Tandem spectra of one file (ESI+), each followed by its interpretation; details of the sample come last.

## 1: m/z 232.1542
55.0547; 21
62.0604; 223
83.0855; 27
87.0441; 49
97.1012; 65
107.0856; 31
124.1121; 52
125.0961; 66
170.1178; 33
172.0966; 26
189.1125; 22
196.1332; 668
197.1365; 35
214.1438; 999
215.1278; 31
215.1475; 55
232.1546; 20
Ion formula C11H22NO4+; adduct and structure open. Class: Hydroxy acids and derivatives. Confidence 1.00. Observed at 155 s.
Peak formulas, by exact mass: 62.0604: C2H8NO+ (loss of C9H14O3); 87.0441: C4H7O2+ (loss of C7H15NO2); 97.1012: C7H13+ (loss of C4H9NO4); 124.1121: C8H14N+ (loss of C3H8O4); 125.0961: C8H13O+ (loss of C3H9NO3); 196.1332: C11H18NO2+ (loss of 2 H2O); 214.1438: C11H20NO3+ (loss of H2O); 232.1546: C11H22NO4+ precursor

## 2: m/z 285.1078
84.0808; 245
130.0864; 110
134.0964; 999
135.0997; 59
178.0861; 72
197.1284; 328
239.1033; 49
Formula only (level 4): C12H16N2O6, [M+H]+. Observed at 113 s.
Peak formulas, by exact mass: 84.0808: C5H10N+; 130.0864: C6H12NO2+ (loss of C6H5NO4); 134.0964: C9H12N+ (loss of C3H5NO6); 178.0861: C10H12NO2+ (loss of C2H5NO4); 197.1284: C10H17N2O2+ (loss of C2O4); 239.1033: C11H15N2O4+ (loss of CH2O2)

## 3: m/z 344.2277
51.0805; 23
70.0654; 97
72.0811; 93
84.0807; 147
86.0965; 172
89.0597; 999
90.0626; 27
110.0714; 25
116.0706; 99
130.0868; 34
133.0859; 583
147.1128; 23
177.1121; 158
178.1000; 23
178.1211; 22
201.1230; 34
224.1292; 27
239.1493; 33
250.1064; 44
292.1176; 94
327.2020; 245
heptaethylene glycol, OCCOCCOCCOCCOCCOCCOCCO; C14H30O8, [M+NH4]+. No standard was run. Confidence 0.92. Observed at 135 s.
Peak formulas, by exact mass: 89.0597: C4H9O2+; 133.0859: C6H13O3+; 177.1121: C8H17O4+ (loss of C6H17NO4); 327.2020: C14H31O8+ (loss of NH3)
Chance of each structure for C14H30O8 [M+NH4]+: 92% heptaethylene glycol, OCCOCCOCCOCCOCCOCCOCCO; 8% none of these

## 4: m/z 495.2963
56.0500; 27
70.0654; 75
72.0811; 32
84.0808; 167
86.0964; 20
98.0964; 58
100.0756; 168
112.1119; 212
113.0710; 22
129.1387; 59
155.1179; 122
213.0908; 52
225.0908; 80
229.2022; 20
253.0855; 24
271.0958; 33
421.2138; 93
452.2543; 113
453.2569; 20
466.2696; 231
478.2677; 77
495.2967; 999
Likely formula C28H38N4O4 ([M+H]+, ion C28H39N4O4+). Confidence 0.94. Observed at 150 s.
Peak formulas, by exact mass: 56.0500: C3H6N+; 70.0654: C4H8N+; 72.0811: C4H10N+; 84.0808: C5H10N+; 86.0964: C5H12N+; 98.0964: C6H12N+; 100.0756: C5H10NO+; 112.1119: C7H14N+; 113.0710: C5H9N2O+; 129.1387: C7H17N2+; 155.1179: C8H15N2O+; 213.0908: C14H13O2+; 225.0908: C15H13O2+; 229.2022: C11H25N4O+; 253.0855: C16H13O3+; 271.0958: C16H15O4+; 421.2138: C25H29N2O4+ (loss of C3H10N2); 452.2543: C26H34N3O4+ (loss of C2H5N); 466.2696: C27H36N3O4+ (loss of CH3N); 478.2677: C28H36N3O4+ (loss of NH3); 495.2967: C28H39N4O4+ precursor
Chance of each structure for C28H38N4O4 [M+H]+: 17% O=C1CC2NCCCNCCCCN(CCCN1)C(=O)CCc1ccc(O)c(c1)Oc1ccc2cc1 (in silico); 3% O=C1CC2NCCCNCCCCN(CCCN1)C(=O)C(Cc1ccc(O)cc1)c1cc2ccc1O (in silico); 80% none of these

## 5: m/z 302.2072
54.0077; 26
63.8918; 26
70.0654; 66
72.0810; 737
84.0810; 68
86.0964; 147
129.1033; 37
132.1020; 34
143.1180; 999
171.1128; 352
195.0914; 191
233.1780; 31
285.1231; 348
Likely formula C14H27N3O4 ([M+H]+, ion C14H28N3O4+). Confidence 0.96. Observed at 124 s.
Peak formulas, by exact mass: 70.0654: C4H8N+; 72.0810: C4H10N+; 84.0810: C5H10N+; 86.0964: C5H12N+; 143.1180: C7H15N2O+ (loss of C7H13NO3); 171.1128: C8H15N2O2+ (loss of C6H13NO2)
Chance of each structure for C14H27N3O4 [M+H]+: 17% Ala-Val-Ile, CCC(C)C(NC(=O)C(NC(=O)C(C)N)C(C)C)C(=O)O; 12% Ala-Val-Leu, CC(C)CC(NC(=O)C(NC(=O)C(C)N)C(C)C)C(=O)O; 71% none of these

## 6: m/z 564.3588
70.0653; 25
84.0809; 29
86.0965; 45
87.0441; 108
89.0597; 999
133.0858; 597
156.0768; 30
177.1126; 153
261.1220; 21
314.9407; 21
dodecaethylene glycol, OCCOCCOCCOCCOCCOCCOCCOCCOCCOCCOCCOCCO; C24H50O13, [M+NH4]+. No standard was run. Class: Organooxygen compounds. Confidence 0.96. Observed at 180 s.
Peak formulas, by exact mass: 87.0441: C4H7O2+; 89.0597: C4H9O2+; 133.0858: C6H13O3+; 177.1126: C8H17O4+
Chance of each structure for C24H50O13 [M+NH4]+: 96% dodecaethylene glycol, OCCOCCOCCOCCOCCOCCOCCOCCOCCOCCOCCOCCO; 4% none of these

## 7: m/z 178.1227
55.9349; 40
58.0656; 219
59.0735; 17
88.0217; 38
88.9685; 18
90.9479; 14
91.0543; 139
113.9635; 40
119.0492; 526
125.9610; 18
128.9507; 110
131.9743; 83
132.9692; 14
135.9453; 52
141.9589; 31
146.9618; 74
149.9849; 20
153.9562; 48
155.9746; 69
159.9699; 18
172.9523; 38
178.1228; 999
Ion formula C11H16NO+; adduct and structure open. Confidence 1.00. Observed at 116 s.
Peak formulas, by exact mass: 58.0656: C3H8N+ (loss of C8H8O); 91.0543: C7H7+ (loss of C4H9NO); 119.0492: C8H7O+ (loss of C3H9N); 178.1228: C11H16NO+ precursor
Chance of each structure for C11H16NO [M]+: 28% (2-formylphenyl)methyl-trimethylazanium, C[N+](C)(C)Cc1ccccc1C=O; 17% trimethyl(phenacyl)azanium, C[N+](C)(C)CC(=O)c1ccccc1; 11% (3-formylphenyl)methyl-trimethylazanium, C[N+](C)(C)Cc1cccc(C=O)c1; 7% (4-formylphenyl)methyl-trimethylazanium, C[N+](C)(C)Cc1ccc(C=O)cc1; 37% none of these

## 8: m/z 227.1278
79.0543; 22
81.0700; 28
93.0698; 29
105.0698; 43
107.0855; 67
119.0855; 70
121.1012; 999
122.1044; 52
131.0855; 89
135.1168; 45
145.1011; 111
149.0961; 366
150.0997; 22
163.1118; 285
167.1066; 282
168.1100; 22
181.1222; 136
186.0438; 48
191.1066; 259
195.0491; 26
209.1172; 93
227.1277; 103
Ion formula C12H19O4+; adduct and structure open. Confidence 1.00. Observed at 161 s.
Peak formulas, by exact mass: 105.0698: C8H9+ (loss of C4H10O4); 107.0855: C8H11+ (loss of C4H8O4); 119.0855: C9H11+ (loss of C3H8O4); 121.1012: C9H13+ (loss of C3H6O4); 131.0855: C10H11+ (loss of C2H8O4); 135.1168: C10H15+ (loss of C2H4O4); 145.1011: C11H13+ (loss of CH6O4); 149.0961: C10H13O+ (loss of C2H6O3); 163.1118: C11H15O+ (loss of CH2O2 + H2O); 167.1066: C10H15O2+ (loss of C2H4O2); 181.1222: C11H17O2+ (loss of CH2O2); 191.1066: C12H15O2+ (loss of 2 H2O); 209.1172: C12H17O3+ (loss of H2O); 227.1277: C12H19O4+ precursor

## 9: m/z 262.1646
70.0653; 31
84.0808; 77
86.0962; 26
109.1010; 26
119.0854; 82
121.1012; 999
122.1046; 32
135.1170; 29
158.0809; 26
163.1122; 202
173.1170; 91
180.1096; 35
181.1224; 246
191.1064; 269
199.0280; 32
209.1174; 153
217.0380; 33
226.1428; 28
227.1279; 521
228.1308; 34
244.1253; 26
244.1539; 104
Likely formula C12H20O5 ([M+NH4]+, ion C12H24NO5+). Confidence 0.96. Observed at 162 s.
Peak formulas, by exact mass: 119.0854: C9H11+ (loss of C3H13NO5); 121.1012: C9H13+ (loss of C3H11NO5); 163.1122: C11H15O+ (loss of CH9NO4); 173.1170: C9H17O3+ (loss of C3H7NO2); 181.1224: C11H17O2+ (loss of CH7NO3); 191.1064: C12H15O2+ (loss of H9NO3); 209.1174: C12H17O3+ (loss of 2 H2O + NH3); 227.1279: C12H19O4+ (loss of H2O + NH3); 244.1539: C12H22NO4+ (loss of H2O)

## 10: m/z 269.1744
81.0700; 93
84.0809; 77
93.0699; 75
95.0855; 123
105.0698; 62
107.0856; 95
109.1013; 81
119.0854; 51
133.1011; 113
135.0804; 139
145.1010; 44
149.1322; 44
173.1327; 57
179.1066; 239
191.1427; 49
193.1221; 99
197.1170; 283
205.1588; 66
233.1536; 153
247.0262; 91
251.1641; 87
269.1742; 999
Level 4: C15H25O4+. Observed at 162 s.
Peak formulas, by exact mass: 81.0700: C6H9+ (loss of C9H16O4); 93.0699: C7H9+ (loss of C8H16O4); 95.0855: C7H11+ (loss of C8H14O4); 105.0698: C8H9+ (loss of C7H16O4); 107.0856: C8H11+ (loss of C7H14O4); 109.1013: C8H13+ (loss of C7H12O4); 119.0854: C9H11+ (loss of C6H14O4); 133.1011: C10H13+ (loss of C5H12O4); 135.0804: C9H11O+ (loss of C6H14O3); 145.1010: C11H13+ (loss of C4H12O4); 149.1322: C11H17+ (loss of C4H8O4); 173.1327: C13H17+ (loss of C2H8O4); 179.1066: C11H15O2+ (loss of C4H10O2); 191.1427: C13H19O+ (loss of C2H6O3); 193.1221: C12H17O2+ (loss of C3H8O2); 197.1170: C11H17O3+ (loss of C4H8O); 205.1588: C14H21O+ (loss of CH2O2 + H2O); 233.1536: C15H21O2+ (loss of 2 H2O); 251.1641: C15H23O3+ (loss of H2O); 269.1742: C15H25O4+ precursor

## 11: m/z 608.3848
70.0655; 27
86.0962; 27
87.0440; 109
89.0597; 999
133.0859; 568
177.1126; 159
HO-PEG13-OH, OCCOCCOCCOCCOCCOCCOCCOCCOCCOCCOCCOCCOCCO; C26H54O14, [M+NH4]+. No standard was run. Class: Organooxygen compounds. Confidence 0.97. Observed at 184 s.
Peak formulas, by exact mass: 87.0440: C4H7O2+; 89.0597: C4H9O2+; 133.0859: C6H13O3+; 177.1126: C8H17O4+
Chance of each structure for C26H54O14 [M+NH4]+: 97% HO-PEG13-OH, OCCOCCOCCOCCOCCOCCOCCOCCOCCOCCOCCOCCOCCO; 3% none of these

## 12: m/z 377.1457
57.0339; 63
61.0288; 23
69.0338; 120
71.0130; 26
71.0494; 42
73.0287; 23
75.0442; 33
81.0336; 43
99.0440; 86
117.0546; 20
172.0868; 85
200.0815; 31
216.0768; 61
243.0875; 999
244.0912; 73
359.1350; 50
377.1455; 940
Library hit: Riboflavin; C17H20N4O6; [M+H]+; Cc1cc2nc3c(O)nc(=O)nc-3n(CC(O)C(O)C(O)CO)c2cc1C. Isomers are not excluded. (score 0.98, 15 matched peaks). Observed at 150 s.
Peak formulas, by exact mass: 57.0339: C3H5O+; 61.0288: C2H5O2+; 69.0338: C4H5O+; 71.0130: C3H3O2+; 71.0494: C4H7O+; 73.0287: C3H5O2+; 75.0442: C3H7O2+; 81.0336: C5H5O+; 99.0440: C5H7O2+; 117.0546: C5H9O3+; 172.0868: C10H10N3+; 200.0815: C11H10N3O+ (loss of C6H11NO5); 216.0768: C11H10N3O2+ (loss of C6H11NO4); 359.1350: C17H19N4O5+ (loss of H2O); 377.1455: C17H21N4O6+ precursor

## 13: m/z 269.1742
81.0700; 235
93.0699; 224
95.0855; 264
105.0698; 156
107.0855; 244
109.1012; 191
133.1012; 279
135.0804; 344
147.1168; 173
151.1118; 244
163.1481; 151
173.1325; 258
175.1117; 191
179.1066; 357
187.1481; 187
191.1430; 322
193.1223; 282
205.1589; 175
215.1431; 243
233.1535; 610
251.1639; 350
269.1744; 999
Likely formula C15H24O4 ([M+H]+, ion C15H25O4+). Confidence 0.89. Observed at 139 s.
Peak formulas, by exact mass: 81.0700: C6H9+ (loss of C9H16O4); 93.0699: C7H9+ (loss of C8H16O4); 95.0855: C7H11+ (loss of C8H14O4); 105.0698: C8H9+ (loss of C7H16O4); 107.0855: C8H11+ (loss of C7H14O4); 109.1012: C8H13+ (loss of C7H12O4); 133.1012: C10H13+ (loss of C5H12O4); 135.0804: C9H11O+ (loss of C6H14O3); 147.1168: C11H15+ (loss of C4H10O4); 151.1118: C10H15O+ (loss of C5H10O3); 163.1481: C12H19+ (loss of C3H6O4); 173.1325: C13H17+ (loss of C2H8O4); 175.1117: C12H15O+ (loss of C3H10O3); 179.1066: C11H15O2+ (loss of C4H10O2); 187.1481: C14H19+ (loss of CH6O4); 191.1430: C13H19O+ (loss of C2H6O3); 193.1223: C12H17O2+ (loss of C3H8O2); 205.1589: C14H21O+ (loss of CH2O2 + H2O); 215.1431: C15H19O+ (loss of 3 H2O); 233.1535: C15H21O2+ (loss of 2 H2O); 251.1639: C15H23O3+ (loss of H2O); 269.1744: C15H25O4+ precursor
Chance of each structure for C15H24O4 [M+H]+: 10% Deoxydihydro-artemisinin, CC1CCC2C(C)C(O)OC3OC4(C)CCC1C32O4; 3% CC1CCC2C(C)COC3OC4(C)CCC1C32OO4; 87% none of these

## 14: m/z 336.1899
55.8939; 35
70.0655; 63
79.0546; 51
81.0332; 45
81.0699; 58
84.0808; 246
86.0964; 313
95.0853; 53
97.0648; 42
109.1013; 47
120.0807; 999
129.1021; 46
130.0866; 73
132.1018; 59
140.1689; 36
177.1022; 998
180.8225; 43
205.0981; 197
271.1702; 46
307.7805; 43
Likely formula C17H25N3O4 ([M+H]+, ion C17H26N3O4+). Confidence 0.97. Observed at 179 s.
Peak formulas, by exact mass: 70.0655: C4H8N+; 79.0546: C6H7+; 81.0332: C5H5O+; 81.0699: C6H9+; 84.0808: C5H10N+; 86.0964: C5H12N+; 95.0853: C7H11+; 97.0648: C6H9O+; 109.1013: C8H13+; 120.0807: C8H10N+; 129.1021: C6H13N2O+; 130.0866: C6H12NO2+; 132.1018: C6H14NO2+; 177.1022: C10H13N2O+ (loss of C7H13NO3); 205.0981: C11H13N2O2+ (loss of C6H13NO2)
Chance of each structure for C17H25N3O4 [M+H]+: 20% Gly-Phe-Leu, CC(C)CC(NC(=O)C(Cc1ccccc1)NC(=O)CN)C(=O)O; 6% Gly-Phe-Ile, CCC(C)C(NC(=O)C(Cc1ccccc1)NC(=O)CN)C(=O)O; 3% Phe-Gly-Leu, CC(C)CC(NC(=O)CNC(=O)C(N)Cc1ccccc1)C(=O)O; 71% none of these

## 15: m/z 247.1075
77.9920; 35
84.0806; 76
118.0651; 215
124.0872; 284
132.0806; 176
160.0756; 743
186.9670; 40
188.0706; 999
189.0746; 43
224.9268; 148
Likely formula C13H14N2O3 ([M+H]+, ion C13H15N2O3+). Confidence 0.95. Observed at 133 s.
Peak formulas, by exact mass: 84.0806: C5H10N+ (loss of C8H5NO3); 118.0651: C8H8N+ (loss of C5H7NO3); 132.0806: C9H10N+ (loss of C4H5NO3); 160.0756: C10H10NO+ (loss of C3H5NO2); 188.0706: C11H10NO2+ (loss of C2H5NO)

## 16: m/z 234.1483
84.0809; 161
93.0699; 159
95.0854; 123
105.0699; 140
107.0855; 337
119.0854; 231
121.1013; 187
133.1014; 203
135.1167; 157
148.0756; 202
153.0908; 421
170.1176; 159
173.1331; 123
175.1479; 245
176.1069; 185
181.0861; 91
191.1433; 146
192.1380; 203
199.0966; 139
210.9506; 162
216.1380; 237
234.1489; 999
Ion formula C14H20NO2+; adduct and structure open. Confidence 0.98. Observed at 154 s.
Peak formulas, by exact mass: 84.0809: C5H10N+ (loss of C9H10O2); 93.0699: C7H9+ (loss of C7H11NO2); 95.0854: C7H11+ (loss of C7H9NO2); 105.0699: C8H9+ (loss of C6H11NO2); 107.0855: C8H11+ (loss of C6H9NO2); 119.0854: C9H11+ (loss of C5H9NO2); 121.1013: C9H13+ (loss of C5H7NO2); 133.1014: C10H13+ (loss of C4H7NO2); 135.1167: C10H15+ (loss of C4H5NO2); 148.0756: C9H10NO+ (loss of C5H10O); 153.0908: C9H13O2+ (loss of C5H7N); 170.1176: C9H16NO2+ (loss of C5H4); 173.1331: C13H17+ (loss of CH3NO2); 175.1479: C13H19+ (loss of CHNO2); 176.1069: C11H14NO+ (loss of C3H6O); 191.1433: C13H19O+ (loss of HNCO); 192.1380: C12H18NO+ (loss of C2H2O); 216.1380: C14H18NO+ (loss of H2O); 234.1489: C14H20NO2+ precursor

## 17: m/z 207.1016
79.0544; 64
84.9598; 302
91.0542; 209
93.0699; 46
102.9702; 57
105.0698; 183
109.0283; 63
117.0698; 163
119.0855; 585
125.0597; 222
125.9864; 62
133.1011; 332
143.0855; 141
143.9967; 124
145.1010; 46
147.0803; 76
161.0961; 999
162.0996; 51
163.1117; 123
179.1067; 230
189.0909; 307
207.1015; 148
Ion formula C12H15O3+; adduct and structure open. Confidence 1.00. Observed at 163 s.
Peak formulas, by exact mass: 79.0544: C6H7+ (loss of C6H8O3); 91.0542: C7H7+ (loss of C5H8O3); 93.0699: C7H9+ (loss of C5H6O3); 105.0698: C8H9+ (loss of C4H6O3); 109.0283: C6H5O2+ (loss of C6H10O); 117.0698: C9H9+ (loss of C3H6O3); 119.0855: C9H11+ (loss of C3H4O3); 125.0597: C7H9O2+ (loss of C5H6O); 133.1011: C10H13+ (loss of C2H2O3); 143.0855: C11H11+ (loss of CH2O2 + H2O); 145.1010: C11H13+ (loss of CH2O3); 147.0803: C10H11O+ (loss of C2H4O2); 161.0961: C11H13O+ (loss of CH2O2); 163.1117: C11H15O+ (loss of CO2); 179.1067: C11H15O2+ (loss of CO); 189.0909: C12H13O2+ (loss of H2O); 207.1015: C12H15O3+ precursor

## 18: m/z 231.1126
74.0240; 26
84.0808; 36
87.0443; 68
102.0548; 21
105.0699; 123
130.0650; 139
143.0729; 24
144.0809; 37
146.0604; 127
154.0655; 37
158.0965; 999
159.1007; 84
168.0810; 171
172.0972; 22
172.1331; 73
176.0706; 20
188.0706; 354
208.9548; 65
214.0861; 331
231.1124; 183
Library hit: Tetrahydroharman-3-carboxylic acid; C13H14N2O2; [M+H]+; CC1NC(C(=O)O)Cc2c1[nH]c1ccccc21. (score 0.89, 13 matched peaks). Observed at 131 s.
Peak formulas, by exact mass: 74.0240: C2H4NO2+ (loss of C11H11N); 102.0548: C4H8NO2+ (loss of C9H7N); 130.0650: C9H8N+ indolylmethyl (quinolinium); 144.0809: C10H10N+ (loss of C3H5NO2); 146.0604: C9H8NO+ (loss of C4H7NO); 154.0655: C11H8N+ (loss of C2H7NO2); 158.0965: C11H12N+ (loss of C2H3NO2); 168.0810: C12H10N+ (loss of CH5NO2); 188.0706: C11H10NO2+ (loss of C2H5N); 214.0861: C13H12NO2+ (loss of NH3); 231.1124: C13H15N2O2+ precursor

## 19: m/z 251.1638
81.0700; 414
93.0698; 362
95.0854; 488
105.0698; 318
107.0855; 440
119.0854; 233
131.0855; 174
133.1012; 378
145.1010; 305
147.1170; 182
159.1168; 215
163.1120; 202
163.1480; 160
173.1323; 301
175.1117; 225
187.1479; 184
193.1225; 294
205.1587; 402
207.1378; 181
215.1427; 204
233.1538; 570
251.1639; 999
Ion formula C15H23O3+; adduct and structure open. Confidence 1.00. Observed at 141 s.
Peak formulas, by exact mass: 81.0700: C6H9+ (loss of C9H14O3); 93.0698: C7H9+ (loss of C8H14O3); 95.0854: C7H11+ (loss of C8H12O3); 105.0698: C8H9+ (loss of C7H14O3); 107.0855: C8H11+ (loss of C7H12O3); 119.0854: C9H11+ (loss of C6H12O3); 131.0855: C10H11+ (loss of C5H12O3); 133.1012: C10H13+ (loss of C5H10O3); 145.1010: C11H13+ (loss of C4H10O3); 147.1170: C11H15+ (loss of C4H8O3); 159.1168: C12H15+ (loss of C3H8O3); 163.1120: C11H15O+ (loss of C4H8O2); 163.1480: C12H19+ (loss of C3H4O3); 173.1323: C13H17+ (loss of C2H6O3); 175.1117: C12H15O+ (loss of C3H8O2); 187.1479: C14H19+ (loss of CH2O2 + H2O); 193.1225: C12H17O2+ (loss of C3H6O); 205.1587: C14H21O+ (loss of CH2O2); 207.1378: C13H19O2+ (loss of C2H4O); 215.1427: C15H19O+ (loss of 2 H2O); 233.1538: C15H21O2+ (loss of H2O); 251.1639: C15H23O3+ precursor

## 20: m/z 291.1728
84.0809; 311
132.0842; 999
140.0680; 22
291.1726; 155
Likely formula C13H26N2O3S ([M+H]+, ion C13H27N2O3S+). Class: Carboxylic acids and derivatives. Confidence 1.00. Observed at 130 s.
Peak formulas, by exact mass: 84.0809: C5H10N+; 132.0842: C6H14NS+ (loss of C7H13NO3); 291.1726: C13H27N2O3S+ precursor

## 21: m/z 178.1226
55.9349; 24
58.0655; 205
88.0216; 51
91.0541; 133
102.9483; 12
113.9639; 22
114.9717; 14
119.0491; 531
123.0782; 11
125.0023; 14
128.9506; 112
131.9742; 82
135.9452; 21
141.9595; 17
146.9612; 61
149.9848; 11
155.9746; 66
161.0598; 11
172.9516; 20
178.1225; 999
Ion formula C11H16NO+; adduct and structure open. Confidence 1.00. Observed at 137 s.
Peak formulas, by exact mass: 58.0655: C3H8N+ (loss of C8H8O); 91.0541: C7H7+ (loss of C4H9NO); 119.0491: C8H7O+ (loss of C3H9N); 178.1225: C11H16NO+ precursor
Chance of each structure for C11H16NO [M]+: 28% (2-formylphenyl)methyl-trimethylazanium, C[N+](C)(C)Cc1ccccc1C=O; 17% trimethyl(phenacyl)azanium, C[N+](C)(C)CC(=O)c1ccccc1; 11% (3-formylphenyl)methyl-trimethylazanium, C[N+](C)(C)Cc1cccc(C=O)c1; 7% (4-formylphenyl)methyl-trimethylazanium, C[N+](C)(C)Cc1ccc(C=O)cc1; 37% none of these

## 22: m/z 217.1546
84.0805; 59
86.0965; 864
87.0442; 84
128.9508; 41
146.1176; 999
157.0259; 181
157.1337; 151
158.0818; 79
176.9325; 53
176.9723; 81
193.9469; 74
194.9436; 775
Likely formula C10H20N2O3 ([M+H]+, ion C10H21N2O3+). Class: Carboxylic acids and derivatives. Confidence 0.96. Observed at 118 s.
Peak formulas, by exact mass: 84.0805: C5H10N+ (loss of C5H11NO3); 86.0965: C5H12N+ (loss of C5H9NO3); 87.0442: C4H7O2+ (loss of C6H14N2O); 146.1176: C7H16NO2+ (loss of C3H5NO); 157.1337: C8H17N2O+ (loss of C2H4O2); 158.0818: C7H12NO3+ (loss of C3H9N)

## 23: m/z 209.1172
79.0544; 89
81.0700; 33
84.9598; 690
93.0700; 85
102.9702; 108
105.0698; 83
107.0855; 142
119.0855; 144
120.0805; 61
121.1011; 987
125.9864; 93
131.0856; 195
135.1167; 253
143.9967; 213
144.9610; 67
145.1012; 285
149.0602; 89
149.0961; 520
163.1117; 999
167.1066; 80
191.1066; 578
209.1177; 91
Ion formula C12H17O3+; adduct and structure open. Confidence 1.00. Observed at 161 s.
Peak formulas, by exact mass: 79.0544: C6H7+ (loss of C6H10O3); 93.0700: C7H9+ (loss of C5H8O3); 105.0698: C8H9+ (loss of C4H8O3); 107.0855: C8H11+ (loss of C4H6O3); 119.0855: C9H11+ (loss of C3H6O3); 121.1011: C9H13+ (loss of C3H4O3); 131.0856: C10H11+ (loss of C2H6O3); 135.1167: C10H15+ (loss of C2H2O3); 145.1012: C11H13+ (loss of CH2O2 + H2O); 149.0602: C9H9O2+ (loss of C3H8O); 149.0961: C10H13O+ (loss of C2H4O2); 163.1117: C11H15O+ (loss of CH2O2); 167.1066: C10H15O2+ (loss of C2H2O); 191.1066: C12H15O2+ (loss of H2O); 209.1177: C12H17O3+ precursor

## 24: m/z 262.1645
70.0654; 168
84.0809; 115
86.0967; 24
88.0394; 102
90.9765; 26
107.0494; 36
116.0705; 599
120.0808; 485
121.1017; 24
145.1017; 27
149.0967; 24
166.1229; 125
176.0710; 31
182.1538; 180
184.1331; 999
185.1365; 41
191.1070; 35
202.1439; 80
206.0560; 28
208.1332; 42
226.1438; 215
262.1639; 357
Likely formula C12H23NO5 ([M+H]+, ion C12H24NO5+). Confidence 0.99. Observed at 130 s.
Peak formulas, by exact mass: 70.0654: C4H8N+ (loss of C8H16O5); 84.0809: C5H10N+ (loss of C7H14O5); 88.0394: C3H6NO2+ (loss of C9H18O3); 116.0705: C5H10NO2+ (loss of C7H14O3); 120.0808: C8H10N+ (loss of C4H14O5); 166.1229: C10H16NO+ (loss of C2H8O4); 182.1538: C11H20NO+ (loss of CH4O4); 184.1331: C10H18NO2+ (loss of C2H6O3); 202.1439: C10H20NO3+ (loss of C2H4O2); 208.1332: C12H18NO2+ (loss of 3 H2O); 226.1438: C12H20NO3+ (loss of 2 H2O); 262.1639: C12H24NO5+ precursor

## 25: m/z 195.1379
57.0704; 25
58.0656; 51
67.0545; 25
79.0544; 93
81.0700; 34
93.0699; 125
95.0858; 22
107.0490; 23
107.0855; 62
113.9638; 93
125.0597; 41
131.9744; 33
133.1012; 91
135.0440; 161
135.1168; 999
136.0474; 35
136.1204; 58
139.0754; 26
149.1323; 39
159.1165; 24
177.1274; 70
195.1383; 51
Ion formula C12H19O2+; adduct and structure open. Confidence 1.00. Observed at 162 s.
Peak formulas, by exact mass: 79.0544: C6H7+ (loss of C6H12O2); 93.0699: C7H9+ (loss of C5H10O2); 107.0855: C8H11+ (loss of C4H8O2); 125.0597: C7H9O2+ (loss of C5H10); 133.1012: C10H13+ (loss of C2H6O2); 135.1168: C10H15+ (loss of C2H4O2); 177.1274: C12H17O+ (loss of H2O); 195.1383: C12H19O2+ precursor

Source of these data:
Sample origin: Mus musculus
Instrument: Q Exactive
Preparation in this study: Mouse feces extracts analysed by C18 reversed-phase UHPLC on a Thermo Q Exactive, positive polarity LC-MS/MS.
Sample metadata: medium: normal chow diet; genotype: Fpr1 knockout; material: feces
Project: SEED - Fpr1
